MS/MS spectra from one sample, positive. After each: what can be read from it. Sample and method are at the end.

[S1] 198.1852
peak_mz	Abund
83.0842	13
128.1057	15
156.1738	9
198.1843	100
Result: Ion C12H24NO+, likely [M+H]+ of C12H23NO; structure open. tR 815 s.
Peak formulas, by exact mass: m/z 198.1843 precursor; m/z 156.1738 C10H22N+; m/z 128.1057 C7H14NO+; m/z 83.0842 C6H11+

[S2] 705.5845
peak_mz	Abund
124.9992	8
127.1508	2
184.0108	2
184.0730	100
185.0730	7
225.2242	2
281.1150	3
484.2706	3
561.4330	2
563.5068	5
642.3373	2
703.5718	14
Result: Ion C39H82N2O6P+, likely [M+H]+ of C39H81N2O6P; structure open. tR 606 s.
Peak formulas, by exact mass: m/z 184.0730 C5H15NO4P+

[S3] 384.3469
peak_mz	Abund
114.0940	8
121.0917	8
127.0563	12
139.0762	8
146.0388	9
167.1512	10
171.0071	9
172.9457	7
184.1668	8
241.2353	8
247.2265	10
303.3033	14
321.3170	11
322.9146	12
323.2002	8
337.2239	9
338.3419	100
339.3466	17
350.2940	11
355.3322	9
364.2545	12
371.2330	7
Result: Composition C23H46NO3+; not identified further. tR 627 s.
Peak formulas, by exact mass: m/z 338.3419 C22H44NO+; m/z 321.3170 C22H41O+; m/z 303.3033 C22H39+; m/z 247.2265 C14H31O3+; m/z 139.0762 C8H11O2+

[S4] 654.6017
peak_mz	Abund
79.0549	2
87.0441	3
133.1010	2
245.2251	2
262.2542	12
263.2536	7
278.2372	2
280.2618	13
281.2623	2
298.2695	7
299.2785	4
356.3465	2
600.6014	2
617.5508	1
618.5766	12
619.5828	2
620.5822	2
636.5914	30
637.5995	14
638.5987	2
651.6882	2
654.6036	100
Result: Ion C40H80NO5+, likely [M+H]+ of C40H79NO5; structure open. Class: Sphingolipids. tR 743 s.
Peak formulas, by exact mass: m/z 654.6036 precursor; m/z 636.5914 C40H78NO4+; m/z 618.5766 C40H76NO3+; m/z 280.2618 C18H34NO+; m/z 262.2542 C18H32N+; m/z 245.2251 C18H29+; m/z 133.1010 C10H13+; m/z 87.0441 C4H7O2+; m/z 79.0549 C6H7+

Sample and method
Instrument: maXis
Run type: blank
Project: CalTech murine model autism study
MassIVE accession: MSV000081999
